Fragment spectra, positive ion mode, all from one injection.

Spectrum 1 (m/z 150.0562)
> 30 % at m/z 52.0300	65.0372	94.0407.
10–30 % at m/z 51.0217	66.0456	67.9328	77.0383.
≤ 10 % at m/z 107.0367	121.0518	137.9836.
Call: Best ion formula, uncertain: C8H8NO2+. RT 7.5 min.
Peak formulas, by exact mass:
94.0407 C6H6O+•
77.0383 C6H5+ (C2H3NO2 lost)
65.0372 C5H5+ (C3H3NO2 lost)
51.0217 C4H3+ (C4H5NO2 lost)

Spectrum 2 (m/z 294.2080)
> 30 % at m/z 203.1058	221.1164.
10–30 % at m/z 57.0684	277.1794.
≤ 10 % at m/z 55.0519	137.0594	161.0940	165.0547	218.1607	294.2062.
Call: Ion formula C17H28NO3+; adduct and structure open. Likely class: Benzene and substituted derivatives. RT 7.6 min.
Peak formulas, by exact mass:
294.2062 C17H28NO3+ (precursor)
277.1794 C17H25O3+ (NH3 lost)
221.1164 C13H17O3+ (C4H11N lost)
161.0940 C11H13O+

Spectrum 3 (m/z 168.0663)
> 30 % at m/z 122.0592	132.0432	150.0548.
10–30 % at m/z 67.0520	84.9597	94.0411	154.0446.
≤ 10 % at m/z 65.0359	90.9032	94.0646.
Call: Ion C8H10NO3+, likely [M+H]+ of C8H9NO3; structure open. RT 7.5 min.
Peak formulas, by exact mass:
150.0548 C8H8NO2+ (H2O lost)
132.0432 C8H6NO+ (2 H2O lost)
122.0592 C7H8NO+ (CH2O2 lost)
94.0646 C6H8N+ (C2H2O3 lost)
94.0411 C6H6O+•

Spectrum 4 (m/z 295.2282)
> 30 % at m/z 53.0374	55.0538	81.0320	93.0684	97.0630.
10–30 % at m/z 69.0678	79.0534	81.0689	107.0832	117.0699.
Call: Ion C18H31O3+, likely [M+H]+ of C18H30O3; structure open. RT 7.6 min.
Peak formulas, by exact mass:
117.0699 C9H9+
93.0684 C7H9+
81.0689 C6H9+
81.0320 C5H5O+
79.0534 C6H7+
55.0538 C4H7+
53.0374 C4H5+

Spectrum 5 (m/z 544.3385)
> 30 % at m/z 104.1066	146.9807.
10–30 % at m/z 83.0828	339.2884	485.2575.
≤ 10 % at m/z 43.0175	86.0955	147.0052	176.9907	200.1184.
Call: [M+Na]+ of LPC 18:1, C26H52NO7P; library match, given at the level the spectrum supports. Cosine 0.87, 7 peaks. RT 7.3 min.
Peak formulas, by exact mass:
485.2575 C23H43NaO7P+ (C3H9N lost)
339.2884 C21H39O3+
146.9807 C2H5NaO4P+
104.1066 C5H14NO+
86.0955 C5H12N+

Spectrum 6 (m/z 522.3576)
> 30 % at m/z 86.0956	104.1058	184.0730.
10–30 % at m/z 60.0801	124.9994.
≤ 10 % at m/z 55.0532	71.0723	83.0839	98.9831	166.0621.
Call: LPC 18:1, C26H52NO7P, [M+H]+; lysophosphatidylcholine by its class-specific fragments. The chain is known only by its carbons and double bonds. RT 7.3 min.
Peak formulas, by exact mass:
184.0730 C5H15NO4P+
166.0621 C5H13NO3P+
124.9994 C2H6O4P+
104.1058 C5H14NO+
86.0956 C5H12N+
60.0801 C3H10N+

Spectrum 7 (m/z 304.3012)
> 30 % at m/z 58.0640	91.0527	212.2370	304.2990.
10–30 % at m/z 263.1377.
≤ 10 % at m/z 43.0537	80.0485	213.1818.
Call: Benzododecinium, CCCCCCCCCCCC[N+](C)(C)Cc1ccccc1 or a close isomer (C21H38N, [M]+). Likely class: Benzene and substituted derivatives. RT 7.5 min.
Chance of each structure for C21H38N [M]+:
Benzododecinium, CCCCCCCCCCCC[N+](C)(C)Cc1ccccc1: 0.96
not listed: 0.04
Peak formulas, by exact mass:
304.2990 C21H38N+ (precursor)
212.2370 C14H30N+ (C7H8 lost)
91.0527 C7H7+
58.0640 C3H8N+

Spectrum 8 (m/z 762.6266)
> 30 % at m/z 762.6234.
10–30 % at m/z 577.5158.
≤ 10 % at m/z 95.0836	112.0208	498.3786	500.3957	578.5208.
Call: No annotation. RT 8.0 min.

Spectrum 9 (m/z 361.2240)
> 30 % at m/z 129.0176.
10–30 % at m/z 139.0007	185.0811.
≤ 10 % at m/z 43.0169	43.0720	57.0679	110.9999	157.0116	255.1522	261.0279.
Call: Tributyl citrate, C18H32O7, [M+H]+, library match (level 2). SMILES CCCCOC(=O)CC(O)(CC(=O)OCCCC)C(=O)OCCCC. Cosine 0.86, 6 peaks. RT 7.8 min.
Peak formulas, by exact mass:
157.0116 C6H5O5+
129.0176 C5H5O4+
43.0169 C2H3O+

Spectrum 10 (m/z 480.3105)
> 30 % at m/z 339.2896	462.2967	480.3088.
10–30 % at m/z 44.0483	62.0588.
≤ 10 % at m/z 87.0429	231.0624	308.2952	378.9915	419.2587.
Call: lysophosphatidylethanolamine; LPE 18:1; C23H46NO7P; [M+H]+. RT 7.3 min.
Peak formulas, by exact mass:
480.3088 C23H47NO7P+ (precursor)
462.2967 C23H45NO6P+ (H2O lost)
87.0429 C4H7O2+
62.0588 C2H8NO+
44.0483 C2H6N+

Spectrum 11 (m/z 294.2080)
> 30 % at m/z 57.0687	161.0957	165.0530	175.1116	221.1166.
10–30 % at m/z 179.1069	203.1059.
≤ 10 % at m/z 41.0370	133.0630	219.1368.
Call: Ion formula C17H28NO3+; adduct and structure open. RT 7.6 min.
Peak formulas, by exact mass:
221.1166 C13H17O3+ (C4H11N lost)
219.1368 C14H19O2+ (C3H9NO lost)
175.1116 C12H15O+
165.0530 C9H9O3+
161.0957 C11H13O+
133.0630 C9H9O+
57.0687 C4H9+

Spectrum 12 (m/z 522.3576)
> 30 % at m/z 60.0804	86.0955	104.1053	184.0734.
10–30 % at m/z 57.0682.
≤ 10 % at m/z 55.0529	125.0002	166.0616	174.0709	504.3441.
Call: Fragments are those of a lysophosphatidylcholine. Mass fits LPC 18:1, C26H52NO7P, as [M+H]+. RT 7.4 min.
Peak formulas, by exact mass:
184.0734 C12H10NO+
166.0616 C5H13NO3P+
104.1053 C5H14NO+
86.0955 C5H12N+
60.0804 C3H10N+
55.0529 C4H7+

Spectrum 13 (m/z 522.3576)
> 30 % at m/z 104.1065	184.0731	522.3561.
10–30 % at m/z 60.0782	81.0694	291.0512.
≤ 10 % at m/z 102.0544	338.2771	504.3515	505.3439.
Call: Level 3: LPC 18:1 | C26H52NO7P | [M+H]+. RT 7.4 min.
Peak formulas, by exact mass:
522.3561 C26H53NO7P+ (precursor)
184.0731 C5H15NO4P+
104.1065 C5H14NO+
81.0694 C6H9+

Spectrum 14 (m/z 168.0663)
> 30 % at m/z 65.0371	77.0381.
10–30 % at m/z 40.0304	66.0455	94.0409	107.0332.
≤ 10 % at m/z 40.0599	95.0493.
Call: Ion formula C8H10NO3+; adduct and structure open. RT 7.5 min.
Peak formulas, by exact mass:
95.0493 C6H7O+ (C2H3NO2 lost)
94.0409 C6H6O+•
77.0381 C6H5+ (C2H5NO3 lost)
65.0371 C5H5+

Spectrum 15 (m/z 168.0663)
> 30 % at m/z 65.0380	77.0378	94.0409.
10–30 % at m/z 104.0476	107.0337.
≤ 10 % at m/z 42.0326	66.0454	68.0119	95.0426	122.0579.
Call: Ion formula C8H10NO3+; adduct and structure open. RT 7.4 min.
Peak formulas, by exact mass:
94.0409 C6H6O+•
77.0378 C6H5+ (C2H5NO3 lost)
68.0119 C3H2NO+
65.0380 C5H5+
42.0326 C2H4N+

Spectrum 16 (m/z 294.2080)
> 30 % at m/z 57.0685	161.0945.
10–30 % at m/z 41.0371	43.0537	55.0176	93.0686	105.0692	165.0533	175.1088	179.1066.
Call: Ion formula C17H28NO3+; adduct and structure open. RT 7.6 min.
Peak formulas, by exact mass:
165.0533 C9H9O3+
161.0945 C11H13O+
105.0692 C8H9+
93.0686 C7H9+
57.0685 C4H9+
55.0176 C3H3O+
43.0537 C3H7+

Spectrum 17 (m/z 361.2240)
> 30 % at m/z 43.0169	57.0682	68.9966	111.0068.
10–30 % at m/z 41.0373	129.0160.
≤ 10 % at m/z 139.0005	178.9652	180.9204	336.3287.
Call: Ion C18H33O7+, likely [M+H]+ of C18H32O7; structure open. RT 7.8 min.
Chance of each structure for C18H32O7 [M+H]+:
Tributyl citrate, CCCCOC(=O)CC(O)(CC(=O)OCCCC)C(=O)OCCCC: 0.26
tris(2-methylpropyl) 2-hydroxypropane-1,2,3-tricarboxylate, CC(C)COC(=O)CC(O)(CC(=O)OCC(C)C)C(=O)OCC(C)C: 0.05
5-hexoxy-3-hexoxycarbonyl-3-hydroxy-5-oxopentanoic acid, CCCCCCOC(=O)CC(O)(CC(=O)O)C(=O)OCCCCCC: 0.03
not listed: 0.66
Peak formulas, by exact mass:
111.0068 C5H3O3+
68.9966 C3HO2+
43.0169 C2H3O+
41.0373 C3H5+

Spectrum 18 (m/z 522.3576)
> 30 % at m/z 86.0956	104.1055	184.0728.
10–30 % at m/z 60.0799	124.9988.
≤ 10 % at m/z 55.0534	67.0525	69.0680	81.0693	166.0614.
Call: [M+H]+ of LPC 18:1, C26H52NO7P (rule-based lipid annotation). RT 7.3 min.
Peak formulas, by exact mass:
184.0728 C5H15NO4P+
166.0614 C5H13NO3P+
124.9988 C2H6O4P+
104.1055 C5H14NO+
86.0956 C5H12N+
81.0693 C6H9+
60.0799 C3H10N+
55.0534 C4H7+

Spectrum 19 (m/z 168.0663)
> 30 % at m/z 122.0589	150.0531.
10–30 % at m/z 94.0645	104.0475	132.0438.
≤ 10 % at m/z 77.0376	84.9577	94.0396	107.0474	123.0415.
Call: Ion C8H10NO3+, likely [M+H]+ of C8H9NO3; structure open. RT 7.4 min.
Peak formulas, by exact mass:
150.0531 C8H8NO2+ (H2O lost)
132.0438 C8H6NO+ (2 H2O lost)
122.0589 C7H8NO+ (CH2O2 lost)
107.0474 C7H7O+ (CH3NO2 lost)
94.0645 C6H8N+ (C2H2O3 lost)
77.0376 C6H5+ (C2H5NO3 lost)

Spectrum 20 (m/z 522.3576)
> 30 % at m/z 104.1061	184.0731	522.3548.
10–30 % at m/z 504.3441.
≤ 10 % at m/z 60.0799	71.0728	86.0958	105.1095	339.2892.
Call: LPC 18:1, C26H52NO7P, [M+H]+; lysophosphatidylcholine by its class-specific fragments. RT 7.3 min.
Peak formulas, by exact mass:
522.3548 C26H53NO7P+ (precursor)
504.3441 C26H51NO6P+ (H2O lost)
184.0731 C5H15NO4P+
104.1061 C5H14NO+
86.0958 C5H12N+

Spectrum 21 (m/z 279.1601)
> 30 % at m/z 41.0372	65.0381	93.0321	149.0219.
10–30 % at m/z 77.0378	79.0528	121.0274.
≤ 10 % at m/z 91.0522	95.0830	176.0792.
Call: Ion C16H23O4+, likely [M+H]+ of C16H22O4; structure open. RT 7.9 min.
Chance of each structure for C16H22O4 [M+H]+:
Dibutyl phthalate, CCCCOC(=O)c1ccccc1C(=O)OCCCC: 0.30
Diisobutyl phthalate, CC(C)COC(=O)c1ccccc1C(=O)OCC(C)C: 0.10
Octyl hydrogen phthalate, CCCCCCCCOC(=O)c1ccccc1C(=O)O: 0.08
Butyl isobutyl phthalate, CCCCOC(=O)c1ccccc1C(=O)OCC(C)C: 0.03
not listed: 0.49
Peak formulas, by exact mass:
149.0219 C8H5O3+
121.0274 C7H5O2+
93.0321 C6H5O+
79.0528 C6H7+
77.0378 C6H5+
65.0381 C5H5+
41.0372 C3H5+

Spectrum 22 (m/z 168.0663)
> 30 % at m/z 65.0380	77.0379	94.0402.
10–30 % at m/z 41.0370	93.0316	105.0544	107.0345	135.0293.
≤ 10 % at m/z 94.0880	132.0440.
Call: Ion formula C8H10NO3+; adduct and structure open. RT 7.5 min.
Peak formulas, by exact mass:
132.0440 C8H6NO+ (2 H2O lost)
94.0402 C6H6O+•
77.0379 C6H5+ (C2H5NO3 lost)
65.0380 C5H5+

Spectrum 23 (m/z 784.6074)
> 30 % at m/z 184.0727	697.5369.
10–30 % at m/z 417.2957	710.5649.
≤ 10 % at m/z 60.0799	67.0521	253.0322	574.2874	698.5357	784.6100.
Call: Not annotated. RT 8.0 min.

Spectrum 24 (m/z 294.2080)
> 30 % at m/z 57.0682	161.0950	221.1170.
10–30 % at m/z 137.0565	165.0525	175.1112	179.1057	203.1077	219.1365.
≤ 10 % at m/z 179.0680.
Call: Ion formula C17H28NO3+; adduct and structure open. RT 7.5 min.
Peak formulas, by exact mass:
221.1170 C13H17O3+ (C4H11N lost)
219.1365 C14H19O2+ (C3H9NO lost)
179.1057 C11H15O2+
179.0680 C10H11O3+
175.1112 C12H15O+
165.0525 C9H9O3+
161.0950 C11H13O+

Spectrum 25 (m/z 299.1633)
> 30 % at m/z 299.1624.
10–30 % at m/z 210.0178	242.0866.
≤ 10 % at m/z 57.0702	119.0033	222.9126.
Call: Unassigned. RT 7.6 min.

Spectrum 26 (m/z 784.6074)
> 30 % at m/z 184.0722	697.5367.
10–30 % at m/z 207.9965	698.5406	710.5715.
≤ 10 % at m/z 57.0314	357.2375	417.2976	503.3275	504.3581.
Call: Not annotated. RT 8.0 min.

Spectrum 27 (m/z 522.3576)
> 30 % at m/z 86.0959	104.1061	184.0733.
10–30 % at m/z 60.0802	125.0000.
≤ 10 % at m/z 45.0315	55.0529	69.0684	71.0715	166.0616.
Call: Lipid: LPC 18:1 (C26H52NO7P, [M+H]+). Double-bond position and branching are not determined. RT 7.3 min.
Peak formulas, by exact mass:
184.0733 C12H10NO+
166.0616 C5H13NO3P+
104.1061 C5H14NO+
86.0959 C5H12N+
60.0802 C3H10N+
55.0529 C4H7+

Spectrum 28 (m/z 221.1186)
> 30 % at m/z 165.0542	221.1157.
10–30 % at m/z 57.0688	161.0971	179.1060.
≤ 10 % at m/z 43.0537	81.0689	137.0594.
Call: Ion formula C13H17O3+; adduct and structure open. RT 7.6 min.
Peak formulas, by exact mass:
221.1157 C13H17O3+ (precursor)
179.1060 C11H15O2+ (C2H2O lost)
165.0542 C9H9O3+ (C4H8 lost)
137.0594 C8H9O2+ (C5H8O lost)
81.0689 C6H9+
57.0688 C4H9+
43.0537 C3H7+

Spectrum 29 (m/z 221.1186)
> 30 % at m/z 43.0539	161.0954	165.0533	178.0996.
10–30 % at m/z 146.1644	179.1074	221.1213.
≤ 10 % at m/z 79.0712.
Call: Ion formula C13H17O3+; adduct and structure open. RT 7.6 min.
Peak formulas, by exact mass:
165.0533 C9H9O3+ (C4H8 lost)
161.0954 C11H13O+ (C2H4O2 lost)
43.0539 C3H7+

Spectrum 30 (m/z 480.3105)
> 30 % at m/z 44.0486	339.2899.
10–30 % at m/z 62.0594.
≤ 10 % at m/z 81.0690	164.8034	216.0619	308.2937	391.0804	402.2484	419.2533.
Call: Fragments are those of a lysophosphatidylethanolamine. Mass fits LPE 18:1, C23H46NO7P, as [M+H]+. Double-bond position and branching are not determined. RT 7.3 min.
Peak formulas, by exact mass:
419.2533 C21H40O6P+ (C2H7NO lost)
308.2937 C20H38NO+
81.0690 C6H9+
62.0594 C2H8NO+
44.0486 C2H6N+

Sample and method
Species: Aspergillus parvulus
Acquired on: 6545 Q-TOF LC/MS
Study design: Screening of filamentous fungi for production of quinones (toluquinone, terreic acid, anthraquinones) on several agar and liquid media. Extracts of colonies, agar or supernatant were analysed by UHPLC-DAD-QTOF MS to see which strains and media yield the quinones.
Setting: agar plate screening
Strain: IBT 22039
Medium: potato dextrose agar
Study: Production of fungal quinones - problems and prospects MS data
Tags: Penicillium, quinones, toluquinone, terreic acid, anthraquinones
